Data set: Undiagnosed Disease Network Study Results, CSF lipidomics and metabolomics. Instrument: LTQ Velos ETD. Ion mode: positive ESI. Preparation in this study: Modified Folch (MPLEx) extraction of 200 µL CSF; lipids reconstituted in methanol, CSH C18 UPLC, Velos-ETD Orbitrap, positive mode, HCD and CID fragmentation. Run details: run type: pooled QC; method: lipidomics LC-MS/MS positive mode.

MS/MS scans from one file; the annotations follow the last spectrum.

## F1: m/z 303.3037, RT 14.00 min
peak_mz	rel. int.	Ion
93.0696	2	C7H9+
95.0853	5	C7H11+
97.1009	1	C7H13+
107.0854	4	C8H11+
109.1011	5	C8H13+
111.1167	1	C8H15+
121.1011	10	C9H13+
123.1168	3	C9H15+
135.1169	15	C10H15+
137.1324	2	C10H17+
149.1324	12	C11H17+
151.1480	1	C11H19+
163.1481	7	C12H19+
165.1640	1	C12H21+
177.1638	5	C13H21+
179.1790	1
191.1795	4	C14H23+
193.1949	1	C14H25+
205.1952	3	C15H25+ loss of C7H14
207.2106	1	C15H27+ loss of C7H12
219.2110	2	C16H27+ loss of C6H12
221.2264	2	C16H29+ loss of C6H10
233.2264	3	C17H29+ loss of C5H10
235.2420	1
247.2420	3	C18H31+ loss of C4H8
261.2574	1	C19H33+ loss of C3H6
303.3046	100	precursor
## F2: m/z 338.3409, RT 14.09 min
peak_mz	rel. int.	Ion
95.0852	12
97.0645	4
97.1009	17	C7H13+
100.0755	7
109.1010	10	C8H13+
111.0803	5
111.1167	13	C8H15+
114.0912	12	C6H12NO+
121.1010	8	C9H13+
123.1167	7	C9H15+
125.0960	6
125.1324	6	C9H17+
128.1070	11	C7H14NO+
135.1168	13	C10H15+
137.1325	4	C10H17+
139.1117	6	C9H15O+
142.1226	9	C8H16NO+
149.1323	12	C11H17+
153.1274	4	C10H17O+
156.1381	8	C9H18NO+
163.1480	9	C12H19+
170.1541	6	C10H20NO+
177.1638	6	C13H21+
184.1696	5	C11H22NO+
191.1792	5
198.1852	5	C12H24NO+
205.1953	4
212.2008	5	C13H26NO+
219.2108	4
226.2166	4	C14H28NO+
240.2322	4	C15H30NO+ loss of C7H14
254.2478	5	C16H32NO+ loss of C6H12
268.2635	4	C17H34NO+ loss of C5H10
303.3045	37	C22H39+ loss of H2O + NH3
321.3150	38	C22H41O+ loss of NH3
338.3417	100	precursor
## F3: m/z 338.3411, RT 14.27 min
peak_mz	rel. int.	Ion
95.0853	7
97.0646	3
97.1010	13	C7H13+
100.0755	5
109.1011	7	C8H13+
111.0803	4
111.1168	10	C8H15+
114.0913	8	C6H12NO+
121.1012	7	C9H13+
123.1169	5	C9H15+
125.0961	4
125.1325	4	C9H17+
128.1070	8	C7H14NO+
135.1170	10	C10H15+
137.1325	3	C10H17+
139.1119	4	C9H15O+
142.1227	6	C8H16NO+
149.1325	8	C11H17+
153.1274	3	C10H17O+
156.1383	5	C9H18NO+
163.1482	6	C12H19+
170.1540	4	C10H20NO+
177.1640	4	C13H21+
184.1696	4	C11H22NO+
191.1796	3
198.1853	4	C12H24NO+
205.1950	3
212.2010	4	C13H26NO+
226.2167	4	C14H28NO+
240.2325	3	C15H30NO+ loss of C7H14
254.2480	3	C16H32NO+ loss of C6H12
268.2638	3	C17H34NO+ loss of C5H10
282.2794	3	C18H36NO+ loss of C4H8
303.3049	27	C22H39+ loss of H2O + NH3
321.3153	28	C22H41O+ loss of NH3
338.3420	100	precursor
## F4: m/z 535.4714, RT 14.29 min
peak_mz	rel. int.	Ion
91.0539	1
93.0696	6	C7H9+
95.0852	32	C7H11+
97.0649	1
97.1009	18	C7H13+
99.0801	2	C6H11O+
107.0854	7	C8H11+
109.1011	36	C8H13+
111.0804	2	C7H11O+
111.1167	10	C8H15+
113.0966	1
121.1011	25	C9H13+
123.1168	15	C9H15+
125.0958	2	C8H13O+
125.1323	2	C9H17+
135.1169	22	C10H15+
137.1325	4	C10H17+
139.1122	1
139.1464	1
149.1325	7	C11H17+
151.1482	2	C11H19+
153.1269	1
165.1639	1
179.1788	1
191.1794	12	C14H23+
209.1899	23	C14H25O+
235.2419	3	C17H31+
253.2526	11	C17H33O+
535.4717	100	precursor
## F5: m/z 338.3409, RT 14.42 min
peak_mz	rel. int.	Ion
95.0853	9
97.0646	3
97.1009	14	C7H13+
100.0755	5
109.1011	8	C8H13+
111.0804	5
111.1168	11	C8H15+
114.0912	10	C6H12NO+
121.1011	7	C9H13+
123.1169	6	C9H15+
125.0962	5
125.1325	4	C9H17+
128.1070	9	C7H14NO+
135.1169	10	C10H15+
137.1326	3	C10H17+
139.1118	5	C9H15O+
142.1227	7	C8H16NO+
149.1325	10	C11H17+
153.1274	3	C10H17O+
156.1384	5	C9H18NO+
163.1482	7	C12H19+
167.1430	3	C11H19O+
170.1539	5	C10H20NO+
177.1638	5	C13H21+
184.1695	4	C11H22NO+
191.1798	4
198.1853	5	C12H24NO+
212.2011	4	C13H26NO+
226.2168	5	C14H28NO+
240.2326	3	C15H30NO+ loss of C7H14
254.2477	4	C16H32NO+ loss of C6H12
268.2638	3	C17H34NO+ loss of C5H10
282.2791	4	C18H36NO+ loss of C4H8
303.3048	31	C22H39+ loss of H2O + NH3
321.3152	33	C22H41O+ loss of NH3
338.3420	100	precursor
## F6: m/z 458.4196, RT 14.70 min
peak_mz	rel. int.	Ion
98.0962	3
116.1069	2
156.1383	14	C9H18NO+
174.1489	99	C9H20NO2+
192.1596	2
325.3103	56	C21H41O2+
440.4106	6	C27H54NO3+ loss of H2O
458.4206	100	precursor
## F7: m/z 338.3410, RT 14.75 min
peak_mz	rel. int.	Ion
95.0852	9
97.0646	4
97.1009	15	C7H13+
100.0755	5
109.1011	10	C8H13+
111.0803	5
111.1167	11	C8H15+
114.0912	10	C6H12NO+
121.1011	8	C9H13+
123.1168	6	C9H15+
125.0961	5
125.1324	4	C9H17+
128.1070	9	C7H14NO+
135.1169	12	C10H15+
137.1326	4	C10H17+
139.1118	5	C9H15O+
142.1226	8	C8H16NO+
149.1325	11	C11H17+
153.1274	4	C10H17O+
156.1382	7	C9H18NO+
163.1481	8	C12H19+
167.1429	3	C11H19O+
170.1540	6	C10H20NO+
177.1638	5	C13H21+
184.1696	5	C11H22NO+
191.1795	4
198.1852	5	C12H24NO+
212.2011	4	C13H26NO+
226.2166	4	C14H28NO+
240.2325	4	C15H30NO+ loss of C7H14
254.2477	4	C16H32NO+ loss of C6H12
268.2635	4	C17H34NO+ loss of C5H10
282.2790	4	C18H36NO+ loss of C4H8
303.3047	33	C22H39+ loss of H2O + NH3
321.3151	33	C22H41O+ loss of NH3
338.3419	100	precursor
## F8: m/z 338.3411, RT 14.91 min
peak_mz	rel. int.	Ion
95.0853	10
97.0646	4
97.1009	17	C7H13+
100.0754	6
107.0853	3
109.1011	10	C8H13+
111.0803	5
111.1167	12	C8H15+
114.0912	12	C6H12NO+
121.1011	8	C9H13+
123.1169	7	C9H15+
125.0961	5
125.1325	4	C9H17+
128.1070	9	C7H14NO+
135.1169	13	C10H15+
137.1325	4	C10H17+
139.1117	5	C9H15O+
142.1227	8	C8H16NO+
149.1324	12	C11H17+
153.1275	5	C10H17O+
156.1383	7	C9H18NO+
163.1481	8	C12H19+
167.1431	3	C11H19O+
170.1539	6	C10H20NO+
177.1638	5	C13H21+
184.1696	5	C11H22NO+
191.1796	4
198.1853	5	C12H24NO+
212.2010	5	C13H26NO+
226.2165	4	C14H28NO+
240.2324	4	C15H30NO+ loss of C7H14
254.2479	4	C16H32NO+ loss of C6H12
282.2794	3	C18H36NO+ loss of C4H8
303.3047	35	C22H39+ loss of H2O + NH3
321.3151	38	C22H41O+ loss of NH3
338.3419	100	precursor
## F9: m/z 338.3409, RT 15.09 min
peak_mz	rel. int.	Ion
95.0852	10
97.0646	4
97.1009	16	C7H13+
100.0755	7
109.1011	10	C8H13+
111.0802	5
111.1167	12	C8H15+
114.0912	11	C6H12NO+
121.1011	7	C9H13+
123.1168	7	C9H15+
125.0961	6
125.1324	5	C9H17+
128.1070	10	C7H14NO+
135.1169	12	C10H15+
137.1326	4	C10H17+
139.1118	6	C9H15O+
142.1226	8	C8H16NO+
149.1325	12	C11H17+
153.1274	5	C10H17O+
156.1382	6	C9H18NO+
163.1481	9	C12H19+
167.1430	3	C11H19O+
170.1540	6	C10H20NO+
177.1638	6	C13H21+
184.1696	5	C11H22NO+
198.1854	5	C12H24NO+
205.1953	4
212.2010	4	C13H26NO+
226.2167	5	C14H28NO+
240.2322	4	C15H30NO+ loss of C7H14
254.2478	4	C16H32NO+ loss of C6H12
268.2637	4	C17H34NO+ loss of C5H10
282.2793	4	C18H36NO+ loss of C4H8
303.3047	37	C22H39+ loss of H2O + NH3
321.3152	36	C22H41O+ loss of NH3
338.3419	100	precursor
## F10: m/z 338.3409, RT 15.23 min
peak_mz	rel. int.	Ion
95.0853	10
97.0646	4
97.1009	17	C7H13+
100.0755	5
107.0854	4
109.1011	9	C8H13+
111.0803	5
111.1167	12	C8H15+
114.0913	11	C6H12NO+
121.1011	9	C9H13+
123.1168	7	C9H15+
125.0961	5
125.1324	4	C9H17+
128.1070	10	C7H14NO+
135.1169	13	C10H15+
137.1325	4	C10H17+
139.1117	6	C9H15O+
142.1226	8	C8H16NO+
149.1325	12	C11H17+
153.1273	4	C10H17O+
156.1382	6	C9H18NO+
163.1481	9	C12H19+
170.1539	6	C10H20NO+
177.1638	6	C13H21+
184.1695	6	C11H22NO+
191.1795	4
198.1853	4	C12H24NO+
212.2009	4	C13H26NO+
226.2166	4	C14H28NO+
240.2323	4	C15H30NO+ loss of C7H14
254.2481	4	C16H32NO+ loss of C6H12
268.2630	4	C17H34NO+ loss of C5H10
282.2791	4	C18H36NO+ loss of C4H8
303.3047	34	C22H39+ loss of H2O + NH3
321.3151	36	C22H41O+ loss of NH3
338.3419	100	precursor
## F11: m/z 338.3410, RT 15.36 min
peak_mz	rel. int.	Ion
95.0852	10
97.0646	4
97.1009	17	C7H13+
100.0754	6
109.1010	9	C8H13+
111.0802	6
111.1167	13	C8H15+
114.0911	12	C6H12NO+
121.1010	8	C9H13+
123.1167	7	C9H15+
125.0960	5
125.1324	5	C9H17+
128.1070	9	C7H14NO+
135.1169	13	C10H15+
137.1325	4	C10H17+
139.1118	6	C9H15O+
142.1226	8	C8H16NO+
149.1324	11	C11H17+
153.1274	5	C10H17O+
156.1382	6	C9H18NO+
163.1481	8	C12H19+
170.1540	5	C10H20NO+
177.1637	5	C13H21+
184.1695	5	C11H22NO+
191.1794	4
198.1852	5	C12H24NO+
205.1951	3
212.2007	5	C13H26NO+
226.2166	5	C14H28NO+
240.2323	4	C15H30NO+ loss of C7H14
254.2480	4	C16H32NO+ loss of C6H12
268.2635	4	C17H34NO+ loss of C5H10
282.2792	4	C18H36NO+ loss of C4H8
303.3046	35	C22H39+ loss of H2O + NH3
321.3150	36	C22H41O+ loss of NH3
338.3417	100	precursor
## F12: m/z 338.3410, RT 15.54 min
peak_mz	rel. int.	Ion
95.0852	10
97.0645	4
97.1009	17	C7H13+
100.0754	6
109.1010	11	C8H13+
111.0803	5
111.1167	11	C8H15+
114.0912	11	C6H12NO+
121.1011	8	C9H13+
123.1168	7	C9H15+
125.0960	5
125.1324	5	C9H17+
128.1070	10	C7H14NO+
135.1168	12	C10H15+
139.1118	5	C9H15O+
142.1226	8	C8H16NO+
149.1324	12	C11H17+
153.1273	5	C10H17O+
156.1382	6	C9H18NO+
163.1480	8	C12H19+
170.1538	6	C10H20NO+
177.1637	5	C13H21+
184.1694	5	C11H22NO+
191.1795	4
198.1852	5	C12H24NO+
205.1953	3
212.2009	5	C13H26NO+
219.2109	3
226.2164	5	C14H28NO+
240.2320	4	C15H30NO+ loss of C7H14
254.2479	4	C16H32NO+ loss of C6H12
268.2632	4	C17H34NO+ loss of C5H10
282.2793	4	C18H36NO+ loss of C4H8
303.3046	35	C22H39+ loss of H2O + NH3
321.3150	36	C22H41O+ loss of NH3
338.3418	100	precursor
## F13: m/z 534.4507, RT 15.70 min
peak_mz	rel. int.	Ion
98.0962	14	C6H12N+
120.9957	2
122.0852	2
133.0154	2
159.0802	19	C11H11O+
161.0969	5	C11H13O+
176.1059	6	C11H14NO+
186.0581	7
191.1066	68	C12H15O2+
194.0092	2
214.0611	2
218.1537	28	C14H20NO+
250.1802	47	C15H24NO2+
265.2551	2
268.1905	31	C15H26NO3+
282.0441	2
357.1505	3
358.1501	3
382.3685	3	C24H48NO2+
409.8966	2
505.3412	2
534.4512	100	precursor
## F14: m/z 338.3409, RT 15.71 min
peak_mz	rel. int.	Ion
95.0852	10
97.0645	4
97.1009	14	C7H13+
100.0754	6
109.1010	9	C8H13+
111.0803	5
111.1167	12	C8H15+
114.0912	10	C6H12NO+
121.1010	8	C9H13+
123.1168	7	C9H15+
125.0961	5
125.1324	4	C9H17+
128.1069	10	C7H14NO+
135.1169	12	C10H15+
137.1324	3	C10H17+
139.1117	5	C9H15O+
142.1226	8	C8H16NO+
149.1324	11	C11H17+
153.1274	4	C10H17O+
156.1382	7	C9H18NO+
163.1481	8	C12H19+
167.1430	4	C11H19O+
170.1539	5	C10H20NO+
177.1638	5	C13H21+
184.1695	5	C11H22NO+
191.1793	4
198.1853	5	C12H24NO+
212.2009	5	C13H26NO+
226.2168	4	C14H28NO+
240.2321	4	C15H30NO+ loss of C7H14
254.2476	4	C16H32NO+ loss of C6H12
268.2635	4	C17H34NO+ loss of C5H10
282.2791	4	C18H36NO+ loss of C4H8
303.3046	34	C22H39+ loss of H2O + NH3
321.3150	35	C22H41O+ loss of NH3
338.3417	100	precursor
## F15: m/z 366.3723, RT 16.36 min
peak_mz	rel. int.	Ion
95.0854	12	C7H11+
97.0647	4	C6H9O+
97.1010	19	C7H13+
100.0756	6	C5H10NO+
109.1012	12	C8H13+
111.0805	6	C7H11O+
111.1168	14	C8H15+
114.0913	12	C6H12NO+
121.1012	9	C9H13+
123.1170	8	C9H15+
125.0962	6	C8H13O+
125.1325	6	C9H17+
128.1071	11	C7H14NO+
135.1171	15	C10H15+
137.1328	4	C10H17+
139.1119	7	C9H15O+
142.1228	8	C8H16NO+
149.1326	12	C11H17+
153.1275	5	C10H17O+
156.1384	7	C9H18NO+
163.1483	9	C12H19+
170.1542	6	C10H20NO+
177.1640	6	C13H21+
184.1698	6	C11H22NO+
191.1798	4	C14H23+
198.1854	6	C12H24NO+
212.2012	6	C13H26NO+
226.2169	6	C14H28NO+
240.2327	6	C15H30NO+
254.2482	5	C16H32NO+
268.2638	5	C17H34NO+ loss of C7H14
282.2794	5	C18H36NO+ loss of C6H12
296.2952	4	C19H38NO+ loss of C5H10
331.3363	36	C24H43+ loss of H2O + NH3
349.3470	42	C24H45O+ loss of NH3
366.3735	100	precursor
## F16: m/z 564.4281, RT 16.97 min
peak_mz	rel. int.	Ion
97.1006	2
102.9847	23	C3H3O2S+
111.1170	1
120.9954	100	C3H5O3S+
193.0165	13	C6H9O5S+
## F17: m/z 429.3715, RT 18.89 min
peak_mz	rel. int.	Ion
95.0852	3
97.1008	1
109.1011	2
123.1167	1
149.0961	7	C10H13O+
163.1118	19	C11H15O+
165.0909	100	C10H13O2+
173.1324	1
175.1117	6	C12H15O+
177.0909	9	C11H13O2+
177.1273	1
179.1066	2
187.1117	2
189.1274	2
191.1066	11	C12H15O2+
201.1274	4
203.1428	2
205.1222	14	C13H17O2+
215.1430	3
219.1379	11	C14H19O2+
229.1586	1
233.1536	7	C15H21O2+
247.1693	4	C16H23O2+
261.1848	4
275.2003	4	C18H27O2+
289.2160	4	C19H29O2+
303.2318	5	C20H31O2+
317.2473	3
331.2631	2
345.2789	2
359.2951	2
373.3104	3
401.3416	6	C27H45O2+ loss of C2H4
411.3619	4	C29H47O+ loss of H2O
414.3487	1
429.3724	55	precursor
## F18: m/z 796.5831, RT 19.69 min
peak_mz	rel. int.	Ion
124.9997	3
184.0733	100	C5H15NO4P+
198.0889	3
796.5754	25	precursor

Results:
F1 (303.3037): The ion is C22H39+.
F2 (338.3409): FA 22:1 amide, C22H43NO, [M+H]+ (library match).
F3 (338.3411): FA 22:1 amide, C22H43NO, [M+H]+ (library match). Double-bond position and branching are not determined.
F4 (535.4714): The ion is C34H63O4+. Likely class: Glycerolipids. Estimated probability 0.95.
F5 (338.3409): C22H43NO, seen as [M+H]+: FA 22:1 amide.
F6 (458.4196): C27H56NO4+; most likely C27H55NO4 as [M+H]+. No structure assigned.
Chance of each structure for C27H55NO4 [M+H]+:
  CCCCCCCCCCCCCCCCCC(=O)OC(C)CN(CC(C)O)CC(C)O (in silico), p=10%
  none of these, p=90%
F7 (338.3410): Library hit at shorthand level: FA 22:1 amide | C22H43NO | [M+H]+.
F8 (338.3411): C22H43NO, seen as [M+H]+: FA 22:1 amide.
F9 (338.3409): [M+H]+ of FA 22:1 amide, C22H43NO; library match, given at the level the spectrum supports.
F10 (338.3409): C22H43NO, seen as [M+H]+: FA 22:1 amide.
F11 (338.3410): FA 22:1 amide, C22H43NO, [M+H]+ (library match).
F12 (338.3410): [M+H]+ of FA 22:1 amide, C22H43NO; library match, given at the level the spectrum supports. The chain is known only by its carbons and double bonds.
F13 (534.4507): C33H60NO4+; most likely C33H59NO4 as [M+H]+. No structure assigned. Estimated probability 0.94.
Chance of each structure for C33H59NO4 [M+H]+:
  CCCCCCCCCCCCCCCCCC(=O)OC(CNC(C)C)COc1ccc(CCOC)cc1 (in silico), p=20%
  none of these, p=80%
F14 (338.3409): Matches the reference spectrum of FA 22:1 amide: C22H43NO, ion [M+H]+.
F15 (366.3723): C24H48NO+; most likely C24H47NO as [M+H]+. No structure assigned.
F16 (564.4281): The ion is C30H62NO6S+.
F17 (429.3715): The ion is C29H49O2+. Estimated probability 0.99.
F18 (796.5831): C45H83NO8P+; most likely C45H82NO8P as [M+H]+. No structure assigned. Likely class: Glycerophospholipids.
